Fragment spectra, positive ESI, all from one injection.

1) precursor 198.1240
mz: 85.0653 | rel_int: 19 | annotation: C5H9O+; mz: 107.0606 | rel_int: 14 | annotation: C6H7N2+ (C3H9NO2 lost); mz: 109.0763 | rel_int: 19 | annotation: C6H9N2+ (C3H7NO2 lost); mz: 110.0717 | rel_int: 16 | annotation: C5H8N3+ (C4H8O2 lost); mz: 128.9509 | rel_int: 13; mz: 136.0868 | rel_int: 34 | annotation: C7H10N3+ (C2H6O2 lost); mz: 137.0706 | rel_int: 8 | annotation: C7H9N2O+ (C2H7NO lost); mz: 146.9611 | rel_int: 10; mz: 152.0817 | rel_int: 11 | annotation: C7H10N3O+ (C2H6O lost); mz: 156.0767 | rel_int: 8 | annotation: C6H10N3O2+ (C3H6 lost); mz: 174.9848 | rel_int: 8; mz: 181.0972 | rel_int: 33 | annotation: C9H13N2O2+ (NH3 lost); mz: 194.9432 | rel_int: 12; mz: 198.1236 | rel_int: 100 | annotation: C9H16N3O2+ precursor
ID: Ion C9H16N3O2+; neutral C9H15N3O2, RDBE 4; structure open. tR 0.6 min.

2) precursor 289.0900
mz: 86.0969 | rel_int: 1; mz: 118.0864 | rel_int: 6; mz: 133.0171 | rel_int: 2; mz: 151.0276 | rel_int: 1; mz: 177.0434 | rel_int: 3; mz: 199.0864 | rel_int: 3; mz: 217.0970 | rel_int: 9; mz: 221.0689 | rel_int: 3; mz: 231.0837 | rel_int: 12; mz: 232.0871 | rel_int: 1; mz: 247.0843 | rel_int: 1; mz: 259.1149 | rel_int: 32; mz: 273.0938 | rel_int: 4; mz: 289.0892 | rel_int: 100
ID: No annotation. tR 1.1 min.

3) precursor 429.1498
mz: 215.1382 | rel_int: 4; mz: 287.1458 | rel_int: 3; mz: 331.1721 | rel_int: 13 | annotation: C14H28NaO7+ (H3PO4 lost); mz: 349.1829 | rel_int: 86 | annotation: C14H30NaO8+ (HPO3 lost); mz: 350.1862 | rel_int: 18; mz: 367.1131 | rel_int: 4 | annotation: C12H25NaO9P+ (C2H6O2 lost); mz: 411.1387 | rel_int: 32 | annotation: C14H29NaO10P+ (H2O lost); mz: 412.1415 | rel_int: 6; mz: 429.1492 | rel_int: 100 | annotation: C14H31NaO11P+ precursor
ID: Likely formula C14H31O11P ([M+Na]+, ion C14H31NaO11P+). tR 1.1 min.
Chance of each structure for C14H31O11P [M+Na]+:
  O=P(O)(O)OCCOCCOCCOCCOCCOCCOCCO (in silico) (23%)
  something else (77%)

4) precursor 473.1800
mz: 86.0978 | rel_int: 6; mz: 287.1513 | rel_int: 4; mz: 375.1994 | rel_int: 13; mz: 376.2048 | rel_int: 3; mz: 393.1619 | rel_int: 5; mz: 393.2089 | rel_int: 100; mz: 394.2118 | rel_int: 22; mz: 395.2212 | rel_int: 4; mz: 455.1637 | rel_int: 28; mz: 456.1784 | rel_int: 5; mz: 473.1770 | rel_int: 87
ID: Unassigned. tR 1.5 min.

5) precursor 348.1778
mz: 84.0457 | rel_int: 16; mz: 86.0969 | rel_int: 41 | annotation: C5H12N+; mz: 102.0559 | rel_int: 7 | annotation: C4H8NO2+; mz: 126.0552 | rel_int: 32 | annotation: C6H8NO2+; mz: 132.1036 | rel_int: 20; mz: 144.0672 | rel_int: 24; mz: 154.0500 | rel_int: 34 | annotation: C7H8NO3+; mz: 171.0763 | rel_int: 36 | annotation: C7H11N2O3+; mz: 189.0868 | rel_int: 100 | annotation: C7H13N2O4+; mz: 217.0816 | rel_int: 90 | annotation: C8H13N2O5+; mz: 221.0728 | rel_int: 7; mz: 243.1368 | rel_int: 8; mz: 275.1100 | rel_int: 42 | annotation: C10H17N3O6+•; mz: 303.1437 | rel_int: 8
ID: Likely formula C14H25N3O7 ([M+H]+, ion C14H26N3O7+). tR 1.1 min.

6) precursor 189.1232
mz: 75.0559 | rel_int: 4 | annotation: C2H7N2O+; mz: 86.0969 | rel_int: 100 | annotation: C5H12N+; mz: 87.0445 | rel_int: 19 | annotation: C4H7O2+; mz: 87.1002 | rel_int: 7; mz: 100.0761 | rel_int: 14 | annotation: C5H10NO+ (C3H7NO2 lost); mz: 116.9664 | rel_int: 6; mz: 132.1019 | rel_int: 67 | annotation: C6H14NO2+ (C2H3NO lost); mz: 133.1054 | rel_int: 6; mz: 139.9820 | rel_int: 10; mz: 143.1178 | rel_int: 55 | annotation: C7H15N2O+ (CH2O2 lost); mz: 144.1215 | rel_int: 5; mz: 167.9769 | rel_int: 20; mz: 171.1490 | rel_int: 9; mz: 189.1232 | rel_int: 4 | annotation: C8H17N2O3+ precursor
ID: Likely formula C8H16N2O3 ([M+H]+, ion C8H17N2O3+). Class: Carboxylic acids and derivatives. tR 0.6 min.
Chance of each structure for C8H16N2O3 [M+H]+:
  Gly-Leu, CC(C)CC(NC(=O)CN)C(=O)O (34%)
  Gly-Ile, CCC(C)C(NC(=O)CN)C(=O)O (8%)
  something else (58%)

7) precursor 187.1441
mz: 84.0813 | rel_int: 4; mz: 86.0969 | rel_int: 100 | annotation: C5H12N+; mz: 100.0760 | rel_int: 17; mz: 112.1123 | rel_int: 4; mz: 114.0916 | rel_int: 14 | annotation: C6H12NO+ (C3H7NO lost); mz: 128.1071 | rel_int: 64 | annotation: C7H14NO+ (C2H5NO lost); mz: 129.1106 | rel_int: 5; mz: 132.1019 | rel_int: 34; mz: 143.1178 | rel_int: 24; mz: 145.1335 | rel_int: 82 | annotation: C7H17N2O+ (C2H2O lost); mz: 146.1371 | rel_int: 8; mz: 163.9401 | rel_int: 4; mz: 171.1489 | rel_int: 32; mz: 187.1438 | rel_int: 26 | annotation: C9H19N2O2+ precursor
ID: Level 3: C9H18N2O2 | [M+H]+ | N-(5-acetamidopentyl)acetamide or isomer | CC(=O)NCCCCCNC(C)=O. Class: Organic acids and derivatives > Carboxylic acids and derivatives. tR 0.8 min.

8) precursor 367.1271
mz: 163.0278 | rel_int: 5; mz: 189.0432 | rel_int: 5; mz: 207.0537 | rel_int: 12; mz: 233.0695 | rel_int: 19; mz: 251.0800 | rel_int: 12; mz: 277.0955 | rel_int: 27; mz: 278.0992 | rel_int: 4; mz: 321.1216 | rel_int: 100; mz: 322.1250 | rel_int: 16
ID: Unknown. tR 1.3 min.

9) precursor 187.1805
mz: 86.0969 | rel_int: 3; mz: 99.0808 | rel_int: 14 | annotation: C6H11O+ (C4H12N2 lost); mz: 100.0761 | rel_int: 12 | annotation: C5H10NO+ (C5H13N lost); mz: 115.1120 | rel_int: 4; mz: 128.1070 | rel_int: 10 | annotation: C7H14NO+ (C3H9N lost); mz: 142.1225 | rel_int: 5 | annotation: C8H16NO+ (C2H7N lost); mz: 160.0755 | rel_int: 4; mz: 163.9401 | rel_int: 4; mz: 170.1538 | rel_int: 100 | annotation: C10H20NO+ (NH3 lost); mz: 171.1574 | rel_int: 14; mz: 187.1803 | rel_int: 31 | annotation: C10H23N2O+ precursor
ID: Likely formula C10H22N2O ([M+H]+, ion C10H23N2O+). Class: Carboximidic acids and derivatives. tR 1.7 min.

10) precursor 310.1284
mz: 84.0449 | rel_int: 9 | annotation: C4H6NO+; mz: 86.0970 | rel_int: 12 | annotation: C5H12N+; mz: 88.1126 | rel_int: 100 | annotation: C5H14N+; mz: 103.1233 | rel_int: 12; mz: 120.0810 | rel_int: 19 | annotation: C8H10N+; mz: 132.0808 | rel_int: 12 | annotation: C9H10N+; mz: 136.0757 | rel_int: 17 | annotation: C8H10NO+; mz: 165.0544 | rel_int: 10 | annotation: C9H9O3+; mz: 166.0862 | rel_int: 11 | annotation: C9H12NO2+; mz: 182.0811 | rel_int: 12 | annotation: C9H12NO3+; mz: 213.1233 | rel_int: 11; mz: 247.1075 | rel_int: 10; mz: 264.1231 | rel_int: 15 | annotation: C14H18NO4+ (CH2O2 lost); mz: 292.1176 | rel_int: 22 | annotation: C15H18NO5+ (H2O lost)
ID: Ion formula C15H20NO6+; adduct and structure open. tR 0.5 min.

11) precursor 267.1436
mz: 87.0445 | rel_int: 5 | annotation: C4H7O2+; mz: 89.0602 | rel_int: 100 | annotation: C4H9O2+; mz: 90.0634 | rel_int: 5; mz: 133.0859 | rel_int: 54; mz: 134.0889 | rel_int: 5; mz: 151.0964 | rel_int: 5 | annotation: C6H15O4+; mz: 177.1120 | rel_int: 7 | annotation: C8H17O4+ (C3H6O3 lost); mz: 191.0701 | rel_int: 3; mz: 195.1230 | rel_int: 3; mz: 239.1486 | rel_int: 20 | annotation: C10H23O6+ (CO lost)
ID: Likely formula C11H22O7 ([M+H]+, ion C11H23O7+). tR 1.7 min.
Chance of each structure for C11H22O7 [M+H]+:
  O=COCCOCCOCCOCCOCCO (in silico) (11%)
  something else (89%)

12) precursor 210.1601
mz: 84.0812 | rel_int: 4; mz: 86.0968 | rel_int: 3; mz: 95.0608 | rel_int: 100 | annotation: C5H7N2+; mz: 96.0639 | rel_int: 6; mz: 112.0871 | rel_int: 69 | annotation: C5H10N3+ (C6H10O lost); mz: 113.0906 | rel_int: 5; mz: 151.0388 | rel_int: 20; mz: 189.0441 | rel_int: 5; mz: 192.1494 | rel_int: 15 | annotation: C11H18N3+ (H2O lost); mz: 193.1338 | rel_int: 20 | annotation: C11H17N2O+ (NH3 lost); mz: 207.0538 | rel_int: 4; mz: 210.1601 | rel_int: 68 | annotation: C11H20N3O+ precursor
ID: Likely formula C11H19N3O ([M+H]+, ion C11H20N3O+). Class: Fatty Acyls. tR 1.7 min.

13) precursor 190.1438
mz: 88.0398 | rel_int: 28 | annotation: C3H6NO2+; mz: 95.0859 | rel_int: 33 | annotation: C7H11+ (C2H9NO3 lost); mz: 112.1123 | rel_int: 68 | annotation: C7H14N+ (C2H6O3 lost); mz: 116.9663 | rel_int: 9; mz: 126.1278 | rel_int: 10 | annotation: C8H16N+ (CH2O2 + H2O lost); mz: 130.1226 | rel_int: 100 | annotation: C7H16NO+ (C2H4O2 lost); mz: 131.1261 | rel_int: 9; mz: 137.0960 | rel_int: 12 | annotation: C9H13O+ (2 H2O + NH3 lost); mz: 139.9820 | rel_int: 13; mz: 154.1225 | rel_int: 10 | annotation: C9H16NO+ (2 H2O lost); mz: 162.0548 | rel_int: 13; mz: 167.9768 | rel_int: 25; mz: 172.1330 | rel_int: 48 | annotation: C9H18NO2+ (H2O lost); mz: 190.1440 | rel_int: 28 | annotation: C9H20NO3+ precursor
ID: Likely formula C9H19NO3 ([M+H]+, ion C9H20NO3+). Class: Carboxylic acids and derivatives. tR 1.6 min.
Chance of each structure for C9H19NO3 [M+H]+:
  CCCCCC(O)C(N)CC(=O)O (in silico) (13%)
  something else (87%)

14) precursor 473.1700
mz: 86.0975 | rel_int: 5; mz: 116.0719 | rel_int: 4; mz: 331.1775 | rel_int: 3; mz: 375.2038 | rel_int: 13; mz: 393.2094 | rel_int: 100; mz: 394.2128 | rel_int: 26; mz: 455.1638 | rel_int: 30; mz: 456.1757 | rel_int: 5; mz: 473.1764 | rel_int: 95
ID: Unknown. tR 1.3 min.

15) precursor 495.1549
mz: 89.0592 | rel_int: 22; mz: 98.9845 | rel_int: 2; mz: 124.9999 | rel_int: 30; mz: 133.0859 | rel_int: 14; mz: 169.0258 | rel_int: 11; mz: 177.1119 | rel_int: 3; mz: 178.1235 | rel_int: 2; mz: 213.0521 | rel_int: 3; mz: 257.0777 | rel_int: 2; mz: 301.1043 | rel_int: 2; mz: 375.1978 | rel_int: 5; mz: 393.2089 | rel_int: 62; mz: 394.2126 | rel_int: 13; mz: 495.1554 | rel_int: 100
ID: Unassigned. tR 1.6 min.

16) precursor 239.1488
mz: 89.0602 | rel_int: 100 | annotation: C4H9O2+; mz: 90.0634 | rel_int: 6; mz: 133.0859 | rel_int: 43; mz: 134.0892 | rel_int: 4; mz: 151.0963 | rel_int: 4; mz: 177.1120 | rel_int: 5 | annotation: C8H17O4+ (C2H6O2 lost); mz: 239.1486 | rel_int: 10 | annotation: C10H23O6+ precursor
ID: Ion formula C10H23O6+; adduct and structure open. Class: Organooxygen compounds. tR 0.6 min.

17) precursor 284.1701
mz: 89.0601 | rel_int: 100 | annotation: C4H9O2+; mz: 90.0634 | rel_int: 6; mz: 114.0663 | rel_int: 12; mz: 133.0859 | rel_int: 72; mz: 134.0891 | rel_int: 6; mz: 151.0963 | rel_int: 6 | annotation: C6H15O4+; mz: 177.1120 | rel_int: 12 | annotation: C8H17O4+; mz: 195.1223 | rel_int: 5 | annotation: C8H19O5+ (C3H7NO2 lost); mz: 239.1485 | rel_int: 86 | annotation: C10H23O6+ (CH3NO lost); mz: 240.1520 | rel_int: 12; mz: 267.1435 | rel_int: 14 | annotation: C11H23O7+ (NH3 lost)
ID: Likely formula C11H22O7 ([M+NH4]+, ion C11H26NO7+). tR 1.7 min.
Chance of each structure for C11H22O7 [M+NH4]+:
  O=COCCOCCOCCOCCOCCO (in silico) (21%)
  something else (79%)

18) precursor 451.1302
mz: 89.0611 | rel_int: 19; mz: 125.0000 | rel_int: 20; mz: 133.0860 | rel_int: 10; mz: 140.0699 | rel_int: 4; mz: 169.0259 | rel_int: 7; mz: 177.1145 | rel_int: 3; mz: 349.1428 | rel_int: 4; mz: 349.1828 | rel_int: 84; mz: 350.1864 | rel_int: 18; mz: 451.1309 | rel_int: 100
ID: Not annotated. tR 1.2 min.

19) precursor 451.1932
mz: 87.0445 | rel_int: 5 | annotation: C4H7O2+; mz: 89.0601 | rel_int: 80 | annotation: C4H9O2+; mz: 90.0634 | rel_int: 4; mz: 98.9845 | rel_int: 7 | annotation: H4O4P+; mz: 124.9999 | rel_int: 100 | annotation: C2H6O4P+; mz: 133.0858 | rel_int: 46; mz: 134.0891 | rel_int: 3; mz: 169.0258 | rel_int: 37 | annotation: C4H10O5P+; mz: 177.1118 | rel_int: 12 | annotation: C8H17O4+; mz: 213.0519 | rel_int: 9 | annotation: C6H14O6P+; mz: 257.0779 | rel_int: 8 | annotation: C8H18O7P+; mz: 301.1043 | rel_int: 6 | annotation: C10H22O8P+; mz: 331.1720 | rel_int: 9; mz: 451.1915 | rel_int: 41 | annotation: C16H36O12P+ precursor
ID: Likely formula C16H35O12P ([M+H]+, ion C16H36O12P+). Class: Organic phosphoric acids and derivatives. tR 1.6 min.
Chance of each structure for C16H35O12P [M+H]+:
  O=P(O)(O)OCCOCCOCCOCCOCCOCCOCCOCCO (in silico) (10%)
  O=P(O)(OCCOCCOCCOCCO)OCCOCCOCCOCCO (in silico) (6%)
  something else (84%)

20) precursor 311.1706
mz: 103.0393 | rel_int: 6; mz: 110.0715 | rel_int: 100 | annotation: C5H8N3+; mz: 111.0748 | rel_int: 6; mz: 156.0767 | rel_int: 81 | annotation: C6H10N3O2+; mz: 156.1017 | rel_int: 13 | annotation: C8H14NO2+; mz: 157.0806 | rel_int: 6; mz: 224.0663 | rel_int: 16; mz: 265.1655 | rel_int: 8 | annotation: C13H21N4O2+ (CH2O2 lost); mz: 311.1708 | rel_int: 37 | annotation: C14H23N4O4+ precursor
ID: Level 3: related to the [M+H]+ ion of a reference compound, CCCCC(=O)NC(Cc1c[nH]cn1)C(=O)O, with +C3H5NO (+71.0371 Da). 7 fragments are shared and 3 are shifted. Formula C14H22N4O4, [M+H]+. Treat the relationship as a lead only. tR 1.5 min.

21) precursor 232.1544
mz: 84.0449 | rel_int: 3; mz: 84.0813 | rel_int: 4 | annotation: C5H10N+; mz: 85.0289 | rel_int: 100 | annotation: C4H5O2+; mz: 86.0322 | rel_int: 4; mz: 86.0969 | rel_int: 59 | annotation: C5H12N+; mz: 87.1002 | rel_int: 8; mz: 129.0660 | rel_int: 4; mz: 130.0498 | rel_int: 11 | annotation: C5H8NO3+; mz: 132.1020 | rel_int: 4 | annotation: C6H14NO2+; mz: 147.0763 | rel_int: 4; mz: 173.0807 | rel_int: 19 | annotation: C8H13O4+ (C3H9N lost); mz: 215.0886 | rel_int: 3; mz: 216.1590 | rel_int: 5; mz: 232.1541 | rel_int: 52 | annotation: C11H22NO4+ precursor
ID: Lipid: CAR 4:0 (C11H21NO4, [M+H]+). The spectrum gives chain length, not branching or attachment site. tR 0.8 min.

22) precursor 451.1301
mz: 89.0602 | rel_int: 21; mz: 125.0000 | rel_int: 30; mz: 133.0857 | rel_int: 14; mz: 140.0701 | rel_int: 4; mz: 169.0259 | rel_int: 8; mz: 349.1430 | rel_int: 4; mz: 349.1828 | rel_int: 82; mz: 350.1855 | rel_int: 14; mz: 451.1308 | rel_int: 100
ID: Not annotated. tR 1.3 min.

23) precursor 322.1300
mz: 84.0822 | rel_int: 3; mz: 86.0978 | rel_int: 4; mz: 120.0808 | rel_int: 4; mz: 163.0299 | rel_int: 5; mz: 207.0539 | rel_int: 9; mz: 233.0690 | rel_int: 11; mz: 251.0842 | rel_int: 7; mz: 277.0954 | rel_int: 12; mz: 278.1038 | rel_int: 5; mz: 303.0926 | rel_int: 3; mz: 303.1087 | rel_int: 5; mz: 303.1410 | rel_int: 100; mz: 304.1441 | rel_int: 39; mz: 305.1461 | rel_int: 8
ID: Unassigned. tR 1.5 min.

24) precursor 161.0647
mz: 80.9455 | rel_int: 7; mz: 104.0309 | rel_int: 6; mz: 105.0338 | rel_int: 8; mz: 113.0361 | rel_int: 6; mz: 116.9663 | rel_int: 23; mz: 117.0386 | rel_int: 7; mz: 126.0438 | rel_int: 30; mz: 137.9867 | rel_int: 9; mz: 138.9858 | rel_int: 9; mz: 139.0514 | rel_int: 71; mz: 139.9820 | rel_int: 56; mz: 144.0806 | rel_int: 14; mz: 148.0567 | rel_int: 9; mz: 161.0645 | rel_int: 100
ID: Unknown. tR 1.5 min.

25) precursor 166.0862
mz: 84.9602 | rel_int: 34; mz: 102.9706 | rel_int: 8; mz: 103.0545 | rel_int: 4; mz: 116.9664 | rel_int: 10; mz: 120.0809 | rel_int: 100 | annotation: C8H10N+ (CH2O2 lost); mz: 120.9810 | rel_int: 4; mz: 121.0843 | rel_int: 10; mz: 139.9820 | rel_int: 8; mz: 166.0857 | rel_int: 6 | annotation: C9H12NO2+ precursor
ID: Ion formula C9H12NO2+; adduct and structure open. Possibly formed in the source. tR 0.7 min.

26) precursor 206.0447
mz: 86.0969 | rel_int: 14; mz: 87.0445 | rel_int: 5; mz: 105.0339 | rel_int: 5 | annotation: C7H5O+; mz: 122.0966 | rel_int: 6; mz: 132.0445 | rel_int: 5 | annotation: C8H6NO+ (C2H2O3 lost); mz: 146.0599 | rel_int: 18; mz: 147.0634 | rel_int: 4; mz: 178.0497 | rel_int: 90 | annotation: C9H8NO3+ (CO lost); mz: 179.0533 | rel_int: 10; mz: 184.9692 | rel_int: 11; mz: 188.0704 | rel_int: 27; mz: 189.0741 | rel_int: 8; mz: 190.1226 | rel_int: 6; mz: 206.0445 | rel_int: 100 | annotation: C10H8NO4+ precursor
ID: Likely formula C10H7NO4 ([M+H]+, ion C10H8NO4+). tR 1.2 min.
Chance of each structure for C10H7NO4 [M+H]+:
  xanthurenic acid, O=C(O)c1cc(O)c2cccc(O)c2n1 (19%)
  6-hydroxykynurenic acid, O=C(O)c1cc(=O)c2cc(O)ccc2[nH]1 (6%)
  something else (75%)

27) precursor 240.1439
mz: 89.0602 | rel_int: 100 | annotation: C4H9O2+; mz: 90.0634 | rel_int: 8; mz: 105.0337 | rel_int: 16 | annotation: C7H5O+; mz: 107.0704 | rel_int: 7 | annotation: C4H11O3+; mz: 133.0859 | rel_int: 58; mz: 134.0891 | rel_int: 5; mz: 151.0964 | rel_int: 8 | annotation: C6H15O4+ (C3H7NO2 lost); mz: 177.1123 | rel_int: 10 | annotation: C8H17O4+ (CH5NO2 lost); mz: 194.9434 | rel_int: 12; mz: 195.1226 | rel_int: 99 | annotation: C8H19O5+ (CH3NO lost); mz: 196.1260 | rel_int: 10; mz: 217.9592 | rel_int: 12; mz: 222.1097 | rel_int: 11; mz: 223.1171 | rel_int: 24 | annotation: C9H19O6+ (NH3 lost)
ID: Ion formula C9H22NO6+; adduct and structure open. Class: Carboxylic acids and derivatives. tR 1.2 min.

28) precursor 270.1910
mz: 84.0813 | rel_int: 22; mz: 86.0969 | rel_int: 18; mz: 89.0602 | rel_int: 75 | annotation: C4H9O2+; mz: 103.0756 | rel_int: 100 | annotation: C5H11O2+; mz: 107.0494 | rel_int: 27 | annotation: C7H7O+; mz: 133.0859 | rel_int: 48; mz: 147.1015 | rel_int: 31 | annotation: C7H15O3+; mz: 177.1122 | rel_int: 10 | annotation: C8H17O4+ (C3H11NO2 lost); mz: 186.2212 | rel_int: 7; mz: 209.1320 | rel_int: 13; mz: 253.0359 | rel_int: 13; mz: 253.1648 | rel_int: 72 | annotation: C11H25O6+ (NH3 lost); mz: 253.1934 | rel_int: 12; mz: 254.1728 | rel_int: 10
ID: Ion formula C11H28NO6+; adduct and structure open. Class: Organooxygen compounds. tR 1.8 min.

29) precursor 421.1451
mz: 86.0976 | rel_int: 5; mz: 87.0454 | rel_int: 13; mz: 89.0602 | rel_int: 19 | annotation: C4H9O2+; mz: 103.0394 | rel_int: 100 | annotation: C4H7O3+; mz: 124.9999 | rel_int: 84 | annotation: C2H6O4P+; mz: 133.0875 | rel_int: 14; mz: 140.0697 | rel_int: 11; mz: 169.0258 | rel_int: 35 | annotation: C4H10O5P+; mz: 213.0550 | rel_int: 10 | annotation: C13H9O3+; mz: 257.0808 | rel_int: 5; mz: 301.1078 | rel_int: 5; mz: 375.1472 | rel_int: 12; mz: 377.1837 | rel_int: 5; mz: 421.1484 | rel_int: 22 | annotation: C14H30O12P+ precursor
ID: Likely formula C14H29O12P ([M+H]+, ion C14H30O12P+). Class: Organic phosphoric acids and derivatives. tR 1.4 min.
Chance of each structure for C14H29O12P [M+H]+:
  O=C(O)COCCOCCOCCOCCOCCOCCOP(=O)(O)O (in silico) (19%)
  something else (81%)

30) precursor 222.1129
mz: 86.0969 | rel_int: 6 | annotation: C5H12N+; mz: 89.0602 | rel_int: 23; mz: 91.0557 | rel_int: 7; mz: 119.0493 | rel_int: 14 | annotation: C8H7O+; mz: 120.0809 | rel_int: 100 | annotation: C8H10N+; mz: 133.0860 | rel_int: 7; mz: 155.9746 | rel_int: 9; mz: 163.0387 | rel_int: 5 | annotation: C9H7O3+ (C3H9N lost); mz: 166.0860 | rel_int: 59 | annotation: C9H12NO2+ (C3H4O lost); mz: 177.1019 | rel_int: 21; mz: 177.9590 | rel_int: 6; mz: 178.1250 | rel_int: 16; mz: 200.9753 | rel_int: 9; mz: 222.1122 | rel_int: 29 | annotation: C12H16NO3+ precursor
ID: Likely formula C12H15NO3 ([M+H]+, ion C12H16NO3+). Class: Carboxylic acids and derivatives. tR 0.8 min.
Chance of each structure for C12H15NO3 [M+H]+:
  3-phenyl-2-(propanoylamino)propanoic acid, CCC(=O)NC(Cc1ccccc1)C(=O)O (46%)
  something else (54%)

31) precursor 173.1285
mz: 84.0814 | rel_int: 10 | annotation: C5H10N+ (C3H7NO2 lost); mz: 86.0969 | rel_int: 49 | annotation: C5H12N+ (C3H5NO2 lost); mz: 87.0446 | rel_int: 13 | annotation: C4H7O2+ (C4H10N2 lost); mz: 100.0761 | rel_int: 9 | annotation: C5H10NO+ (C3H7NO lost); mz: 112.0760 | rel_int: 6 | annotation: C6H10NO+ (C2H7NO lost); mz: 113.1076 | rel_int: 6 | annotation: C6H13N2+ (C2H4O2 lost); mz: 114.0916 | rel_int: 100 | annotation: C6H12NO+ (C2H5NO lost); mz: 115.0947 | rel_int: 8; mz: 116.0708 | rel_int: 10 | annotation: C5H10NO2+ (C3H7N lost); mz: 131.1179 | rel_int: 56 | annotation: C6H15N2O+ (C2H2O lost); mz: 146.0598 | rel_int: 6; mz: 156.1382 | rel_int: 25; mz: 157.1317 | rel_int: 5; mz: 173.1283 | rel_int: 20 | annotation: C8H17N2O2+ precursor
ID: Ion formula C8H17N2O2+; adduct and structure open. Class: Carboxylic acids and derivatives. tR 0.5 min.

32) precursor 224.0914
mz: 86.0978 | rel_int: 6; mz: 88.0398 | rel_int: 10 | annotation: C3H6NO2+; mz: 91.0546 | rel_int: 23 | annotation: C7H7+; mz: 93.0704 | rel_int: 7 | annotation: C7H9+; mz: 106.0501 | rel_int: 33 | annotation: C3H8NO3+; mz: 107.0506 | rel_int: 7; mz: 112.0871 | rel_int: 7; mz: 114.0677 | rel_int: 5; mz: 121.0649 | rel_int: 100 | annotation: C8H9O+; mz: 122.0698 | rel_int: 12; mz: 155.9766 | rel_int: 5; mz: 164.0704 | rel_int: 53 | annotation: C9H10NO2+ (C2H4O2 lost); mz: 165.0762 | rel_int: 7; mz: 224.0916 | rel_int: 12 | annotation: C11H14NO4+ precursor
ID: Ion formula C11H14NO4+; adduct and structure open. tR 1.5 min.

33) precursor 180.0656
mz: 95.0495 | rel_int: 3; mz: 105.0338 | rel_int: 100 | annotation: C7H5O+ (C2H5NO2 lost); mz: 106.0371 | rel_int: 10; mz: 120.0809 | rel_int: 5; mz: 121.0649 | rel_int: 24 | annotation: C8H9O+ (CHNO2 lost); mz: 139.0513 | rel_int: 4; mz: 161.0645 | rel_int: 19
ID: Ion formula C9H10NO3+; adduct and structure open. Class: Benzene and substituted derivatives. tR 1.5 min.

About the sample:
Source: Homo sapiens
Acquired on: Q Exactive
Study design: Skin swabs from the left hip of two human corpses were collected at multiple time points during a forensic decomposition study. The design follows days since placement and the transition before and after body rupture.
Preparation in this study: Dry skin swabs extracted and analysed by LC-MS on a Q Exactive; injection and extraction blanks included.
Time: 14 days since placement
Clinical group: post rupture
Material: skin swab, left hip (dry swab)
Data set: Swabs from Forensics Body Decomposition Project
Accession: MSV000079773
